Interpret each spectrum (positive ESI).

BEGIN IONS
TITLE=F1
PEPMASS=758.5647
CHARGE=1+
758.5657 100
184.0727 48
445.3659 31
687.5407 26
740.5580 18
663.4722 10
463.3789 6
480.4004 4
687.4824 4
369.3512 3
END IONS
[M+H]+ of PC 34:2, C42H80NO8P (rule-based lipid annotation). RT 304 s.
Fragment ions: m/z 758.5657 C42H81NO8P+ precursor | m/z 740.5580 C42H79NO7P+ (loss of H2O) | m/z 663.4722 C39H68O6P+ (loss of C3H13NO2) | m/z 463.3789 C29H51O4+ | m/z 445.3659 C29H49O3+ | m/z 369.3512 C27H45+ | m/z 184.0727 C5H15NO4P+

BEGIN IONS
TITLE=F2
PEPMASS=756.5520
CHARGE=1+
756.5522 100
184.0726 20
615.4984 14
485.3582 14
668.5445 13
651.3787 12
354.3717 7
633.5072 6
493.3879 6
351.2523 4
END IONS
phosphatidylcholine; PC 34:3; C42H78NO8P; [M+H]+. Sum composition; the individual chains are not resolved. RT 307 s.
Fragment ions: m/z 756.5522 C42H79NO8P+ precursor | m/z 615.4984 C39H67O5+ | m/z 493.3879 C30H53O5+ | m/z 485.3582 C24H54O7P+ | m/z 354.3717 C23H48NO+ | m/z 351.2523 C21H35O4+ | m/z 184.0726 C5H15NO4P+

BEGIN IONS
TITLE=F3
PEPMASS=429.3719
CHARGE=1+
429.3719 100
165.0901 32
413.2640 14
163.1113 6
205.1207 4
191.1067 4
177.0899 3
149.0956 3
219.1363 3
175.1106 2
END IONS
The ion is C29H49O2+. Likely class: Prenol lipids. Estimated probability 0.99. RT 329 s.
Fragment ions: m/z 429.3719 C29H49O2+ precursor | m/z 219.1363 C14H19O2+ | m/z 205.1207 C13H17O2+ | m/z 191.1067 C12H15O2+ | m/z 177.0899 C11H13O2+ | m/z 175.1106 C12H15O+ | m/z 165.0901 C10H13O2+ | m/z 163.1113 C11H15O+ | m/z 149.0956 C10H13O+
Possible structures (probability): Cc1c(C)c2c(c(C)c1O)C=CC(C)(CCCC(C)CCCC(C)CCCC(C)C)O2 as [M+H]+ 0.12 | Tocopherylquinone, CC1=C(C)C(=O)C(CCC(C)(O)CCCC(C)CCCC(C)CCCC(C)C)=C(C)C1=O as [M+H-H2O]+ 0.09 | Cc1c(C)c2c(c(C)c1O)CCC(C)(CCCC(C)CCCC(C)CCCC(C)(C)O)O2 as [M+H-H2O]+ 0.04 | 13-hydroxy-alpha-tocopherol, Cc1c(C)c2c(c(C)c1O)CCC(C)(CCCC(C)CCCC(C)CCCC(C)CO)O2 as [M+H-H2O]+ 0.03 | other 0.72

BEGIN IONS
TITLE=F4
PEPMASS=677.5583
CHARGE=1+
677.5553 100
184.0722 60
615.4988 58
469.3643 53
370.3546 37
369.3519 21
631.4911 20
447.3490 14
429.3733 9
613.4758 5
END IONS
Lipid: SM 32:0;O2 (C37H77N2O6P, [M+H]+). RT 333 s.
Fragment ions: m/z 677.5553 C37H78N2O6P+ precursor | m/z 469.3643 C24H54O6P+ | m/z 369.3519 C27H45+ | m/z 184.0722 C5H15NO4P+

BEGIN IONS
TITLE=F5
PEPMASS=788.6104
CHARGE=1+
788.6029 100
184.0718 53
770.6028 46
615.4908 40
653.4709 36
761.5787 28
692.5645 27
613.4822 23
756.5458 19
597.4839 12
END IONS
[M+H]+ of PC 36:1, C44H86NO8P (rule-based lipid annotation). RT 341 s.
Fragment ions: m/z 770.6028 C44H85NO7P+ (loss of H2O) | m/z 597.4839 C32H70O7P+ | m/z 184.0718 C5H15NO4P+

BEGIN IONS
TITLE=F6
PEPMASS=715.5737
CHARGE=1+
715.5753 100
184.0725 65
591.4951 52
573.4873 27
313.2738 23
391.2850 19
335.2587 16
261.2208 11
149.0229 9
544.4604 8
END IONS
sphingomyelin; SM 35:2;O2; C40H79N2O6P; [M+H]+. RT 351 s.
Fragment ions: m/z 715.5753 C40H80N2O6P+ precursor | m/z 313.2738 C19H37O3+ | m/z 261.2208 C18H29O+ | m/z 184.0725 C5H15NO4P+ | m/z 149.0229 C8H5O3+

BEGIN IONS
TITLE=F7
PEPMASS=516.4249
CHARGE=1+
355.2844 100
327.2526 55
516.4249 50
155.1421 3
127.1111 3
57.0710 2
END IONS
Ion C29H58NO6+, likely [M+NH4]+ of C29H54O6; structure open. Likely class: Glycerolipids. Estimated probability 0.99. RT 353 s.
Fragment ions: m/z 516.4249 C29H58NO6+ precursor | m/z 355.2844 C21H39O4+ | m/z 327.2526 C19H35O4+

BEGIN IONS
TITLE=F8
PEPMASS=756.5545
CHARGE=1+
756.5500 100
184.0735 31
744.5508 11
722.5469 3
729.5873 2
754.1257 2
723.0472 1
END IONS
Lipid: PC 34:3 (C42H78NO8P, [M+H]+). RT 364 s.
Fragment ions: m/z 756.5500 C42H79NO8P+ precursor | m/z 184.0735 C5H15NO4P+

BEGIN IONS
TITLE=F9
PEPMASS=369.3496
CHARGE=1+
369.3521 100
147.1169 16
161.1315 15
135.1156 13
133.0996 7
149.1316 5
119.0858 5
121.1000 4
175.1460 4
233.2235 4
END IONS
The ion is C27H45+. Likely class: Steroids and steroid derivatives. Possibly formed in the source. Estimated probability 1.00. RT 366 s.
Fragment ions: m/z 369.3521 C27H45+ precursor | m/z 161.1315 C12H17+ | m/z 149.1316 C11H17+ | m/z 147.1169 C11H15+ | m/z 135.1156 C10H15+ | m/z 121.1000 C9H13+ | m/z 119.0858 C9H11+

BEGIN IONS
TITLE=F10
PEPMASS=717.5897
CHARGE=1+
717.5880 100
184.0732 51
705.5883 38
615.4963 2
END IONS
Lipid: SM 35:1;O2 (C40H81N2O6P, [M+H]+). Sum composition; the individual chains are not resolved. RT 374 s.
Fragment ions: m/z 717.5880 C40H82N2O6P+ precursor | m/z 184.0732 C5H15NO4P+

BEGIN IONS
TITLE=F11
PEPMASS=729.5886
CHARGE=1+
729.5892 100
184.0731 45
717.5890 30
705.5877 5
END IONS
[M+H]+ of SM 36:2;O2, C41H81N2O6P (rule-based lipid annotation). RT 375 s.
Fragment ions: m/z 729.5892 C41H82N2O6P+ precursor | m/z 184.0731 C5H15NO4P+

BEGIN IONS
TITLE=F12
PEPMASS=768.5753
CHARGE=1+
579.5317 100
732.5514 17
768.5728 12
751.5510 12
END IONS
Fragments are those of a phosphatidylglycerol (or its isomer BMP). Mass fits PG 34:0, C40H79O10P, as [M+NH4]+. RT 375 s.
Fragment ions: m/z 768.5728 C40H83NO10P+ precursor | m/z 751.5510 C40H80O10P+ (loss of NH3) | m/z 732.5514 C40H79NO8P+ (loss of 2 H2O) | m/z 579.5317 C37H71O4+

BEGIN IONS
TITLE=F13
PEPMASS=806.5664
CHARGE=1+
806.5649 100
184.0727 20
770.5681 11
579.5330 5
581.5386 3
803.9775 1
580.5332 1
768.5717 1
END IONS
phosphatidylcholine; PC 38:6; C46H80NO8P; [M+H]+. RT 375 s.
Fragment ions: m/z 806.5649 C46H81NO8P+ precursor | m/z 579.5330 C37H71O4+ | m/z 184.0727 C5H15NO4P+

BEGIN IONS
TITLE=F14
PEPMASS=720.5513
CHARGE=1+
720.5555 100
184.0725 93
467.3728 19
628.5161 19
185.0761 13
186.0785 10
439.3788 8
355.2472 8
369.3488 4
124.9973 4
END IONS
Fragments are those of a phosphatidylcholine. Mass fits PC 31:0, C39H78NO8P, as [M+H]+. Only the total of carbons and double bonds is known. RT 384 s.
Fragment ions: m/z 720.5555 C39H79NO8P+ precursor | m/z 467.3728 C28H51O5+ | m/z 439.3788 C27H51O4+ | m/z 369.3488 C27H45+ | m/z 355.2472 C20H35O5+ | m/z 184.0725 C5H15NO4P+

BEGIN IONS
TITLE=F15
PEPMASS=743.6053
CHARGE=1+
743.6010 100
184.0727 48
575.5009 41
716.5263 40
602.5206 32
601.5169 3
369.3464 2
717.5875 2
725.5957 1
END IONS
[M+H]+ of SM 37:2;O2, C42H83N2O6P (rule-based lipid annotation). Only the total of carbons and double bonds is known. RT 392 s.
Fragment ions: m/z 743.6010 C42H84N2O6P+ precursor | m/z 184.0727 C5H15NO4P+

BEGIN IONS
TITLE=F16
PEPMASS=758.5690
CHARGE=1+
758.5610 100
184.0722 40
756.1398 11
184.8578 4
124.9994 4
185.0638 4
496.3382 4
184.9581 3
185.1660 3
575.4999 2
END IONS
Fragments are those of a phosphatidylcholine. Mass fits PC 34:2, C42H80NO8P, as [M+H]+. RT 393 s.
Fragment ions: m/z 758.5610 C42H81NO8P+ precursor | m/z 575.4999 C37H67O4+ | m/z 496.3382 C24H51NO7P+ | m/z 184.0722 C5H15NO4P+ | m/z 124.9994 C2H6O4P+

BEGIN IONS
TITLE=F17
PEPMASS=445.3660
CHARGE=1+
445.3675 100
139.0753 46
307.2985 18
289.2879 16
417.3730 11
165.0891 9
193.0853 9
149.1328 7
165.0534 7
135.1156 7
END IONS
The ion is C29H49O3+. Estimated probability 0.98. RT 409 s.
Fragment ions: m/z 445.3675 C29H49O3+ precursor | m/z 417.3730 C28H49O2+ (loss of CO) | m/z 307.2985 C21H39O+ | m/z 289.2879 C21H37+ | m/z 193.0853 C11H13O3+ | m/z 165.0534 C9H9O3+ | m/z 149.1328 C11H17+ | m/z 139.0753 C8H11O2+ | m/z 135.1156 C10H15+

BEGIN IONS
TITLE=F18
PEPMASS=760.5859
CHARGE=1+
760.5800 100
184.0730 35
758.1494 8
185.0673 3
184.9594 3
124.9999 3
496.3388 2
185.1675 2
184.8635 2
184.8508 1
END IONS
Lipid: PC 34:1 (C42H82NO8P, [M+H]+). RT 412 s.
Fragment ions: m/z 760.5800 C42H83NO8P+ precursor | m/z 496.3388 C24H51NO7P+ | m/z 184.0730 C5H15NO4P+ | m/z 124.9999 C2H6O4P+

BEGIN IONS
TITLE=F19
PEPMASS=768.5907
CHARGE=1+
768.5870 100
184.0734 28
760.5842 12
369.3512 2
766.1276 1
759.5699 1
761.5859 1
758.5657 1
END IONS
Level 3: PC O-36:4 | C44H82NO7P | [M+H]+. RT 413 s.
Fragment ions: m/z 768.5870 C44H83NO7P+ precursor | m/z 369.3512 C27H45+ | m/z 184.0734 C5H15NO4P+

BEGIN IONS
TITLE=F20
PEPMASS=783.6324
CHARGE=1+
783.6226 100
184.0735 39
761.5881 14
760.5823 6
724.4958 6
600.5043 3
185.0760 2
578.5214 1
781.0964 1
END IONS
SM 40:3;O2, C45H87N2O6P, [M+H]+; sphingomyelin by its class-specific fragments. RT 415 s.
Fragment ions: m/z 184.0735 C5H15NO4P+

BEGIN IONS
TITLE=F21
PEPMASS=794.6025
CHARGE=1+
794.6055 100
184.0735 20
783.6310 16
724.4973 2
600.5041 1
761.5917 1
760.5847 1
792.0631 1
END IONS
[M+H]+ of PC O-38:5, C46H84NO7P (rule-based lipid annotation). RT 415 s.
Fragment ions: m/z 794.6055 C46H85NO7P+ precursor | m/z 184.0735 C5H15NO4P+

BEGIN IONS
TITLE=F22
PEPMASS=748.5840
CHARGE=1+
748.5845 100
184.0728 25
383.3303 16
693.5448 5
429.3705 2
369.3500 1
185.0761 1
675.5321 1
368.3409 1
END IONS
Level 3: PC 33:0 | C41H82NO8P | [M+H]+. RT 421 s.
Fragment ions: m/z 748.5845 C41H83NO8P+ precursor | m/z 383.3303 C27H43O+ | m/z 369.3500 C27H45+ | m/z 184.0728 C5H15NO4P+

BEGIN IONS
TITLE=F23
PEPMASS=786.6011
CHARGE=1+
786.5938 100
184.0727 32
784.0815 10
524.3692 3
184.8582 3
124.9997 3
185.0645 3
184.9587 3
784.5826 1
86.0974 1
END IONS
[M+H]+ of PC 36:2, C44H84NO8P (rule-based lipid annotation). RT 425 s.
Fragment ions: m/z 786.5938 C44H85NO8P+ precursor | m/z 524.3692 C26H55NO7P+ | m/z 184.0727 C5H15NO4P+ | m/z 124.9997 C2H6O4P+

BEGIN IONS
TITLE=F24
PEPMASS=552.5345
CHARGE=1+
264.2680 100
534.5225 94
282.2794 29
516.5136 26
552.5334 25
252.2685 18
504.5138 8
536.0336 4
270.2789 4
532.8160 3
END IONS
Cer 18:1;O2/17:0, C35H69NO3, [M+H]+; ceramide by its class-specific fragments. RT 430 s.
Fragment ions: m/z 552.5334 C35H70NO3+ precursor | m/z 534.5225 C35H68NO2+ (loss of H2O) | m/z 516.5136 C35H66NO+ (loss of 2 H2O) | m/z 504.5138 C34H66NO+ (loss of CH4O2) | m/z 282.2794 C18H36NO+ | m/z 264.2680 C18H34N+ | m/z 252.2685 C17H34N+

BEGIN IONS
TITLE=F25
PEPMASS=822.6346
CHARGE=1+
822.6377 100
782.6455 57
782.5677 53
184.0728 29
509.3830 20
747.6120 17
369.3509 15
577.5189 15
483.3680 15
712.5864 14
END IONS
Level 3: PC O-40:5 | C48H88NO7P | [M+H]+. Only the total of carbons and double bonds is known. RT 456 s.
Fragment ions: m/z 822.6377 C48H89NO7P+ precursor | m/z 577.5189 C37H69O4+ | m/z 369.3509 C27H45+ | m/z 184.0728 C5H15NO4P+

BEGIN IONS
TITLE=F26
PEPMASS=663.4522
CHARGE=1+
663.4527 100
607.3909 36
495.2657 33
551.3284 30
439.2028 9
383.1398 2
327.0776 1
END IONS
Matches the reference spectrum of Tris(2,4-di-tert-butylphenyl)phosphate. Formula C42H63O4P, ion [M+H]+, structure CC(C)(C)c1ccc(OP(=O)(Oc2ccc(C(C)(C)C)cc2C(C)(C)C)Oc2ccc(C(C)(C)C)cc2C(C)(C)C)c(C(C)(C)C)c1. (Organic phosphoric acids and derivatives). RT 462 s.
Fragment ions: m/z 663.4527 C42H64O4P+ precursor | m/z 607.3909 C38H56O4P+ (loss of C4H8) | m/z 551.3284 C34H48O4P+ | m/z 495.2657 C30H40O4P+ | m/z 439.2028 C26H32O4P+ | m/z 383.1398 C22H24O4P+

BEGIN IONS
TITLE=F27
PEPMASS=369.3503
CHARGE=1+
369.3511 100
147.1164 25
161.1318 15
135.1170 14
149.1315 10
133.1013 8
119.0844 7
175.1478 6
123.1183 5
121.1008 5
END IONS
The ion is C27H45+. Likely class: Steroids and steroid derivatives. Possibly formed in the source. Estimated probability 1.00. RT 465 s.
Fragment ions: m/z 369.3511 C27H45+ precursor | m/z 175.1478 C13H19+ | m/z 161.1318 C12H17+ | m/z 149.1315 C11H17+ | m/z 147.1164 C11H15+ | m/z 135.1170 C10H15+ | m/z 133.1013 C10H13+ | m/z 121.1008 C9H13+ | m/z 119.0844 C9H11+

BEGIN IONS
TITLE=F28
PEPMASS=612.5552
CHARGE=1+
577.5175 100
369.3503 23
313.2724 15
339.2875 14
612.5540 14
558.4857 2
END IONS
Ion C37H74NO5+, likely [M+NH4]+ of C37H70O5; structure open. Likely class: Glycerolipids. Estimated probability 0.95. RT 483 s.
Fragment ions: m/z 612.5540 C37H74NO5+ precursor | m/z 577.5175 C37H69O4+ (loss of H2O + NH3) | m/z 339.2875 C21H39O3+ | m/z 313.2724 C19H37O3+

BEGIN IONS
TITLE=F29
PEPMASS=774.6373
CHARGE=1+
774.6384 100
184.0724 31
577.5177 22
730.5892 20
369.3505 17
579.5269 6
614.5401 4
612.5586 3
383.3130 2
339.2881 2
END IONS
Lipid: PC O-36:1 (C44H88NO7P, [M+H]+). RT 484 s.
Fragment ions: m/z 774.6384 C44H89NO7P+ precursor | m/z 577.5177 C37H69O4+ | m/z 383.3130 C23H43O4+ | m/z 369.3505 C27H45+ | m/z 339.2881 C21H39O3+ | m/z 184.0724 C5H15NO4P+

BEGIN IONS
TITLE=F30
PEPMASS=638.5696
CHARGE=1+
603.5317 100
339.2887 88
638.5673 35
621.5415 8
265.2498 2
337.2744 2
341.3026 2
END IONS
Head-group and chain ions give diacylglycerol: DG 18:1_18:1, C39H72O5, [M+NH4]+. RT 485 s.
Fragment ions: m/z 638.5673 C39H76NO5+ precursor | m/z 621.5415 C39H73O5+ (loss of NH3) | m/z 603.5317 C39H71O4+ (loss of H2O + NH3) | m/z 339.2887 C21H39O3+

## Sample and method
Organism or sample type: Homo sapiens
Sample metadata: material: plasma
Project: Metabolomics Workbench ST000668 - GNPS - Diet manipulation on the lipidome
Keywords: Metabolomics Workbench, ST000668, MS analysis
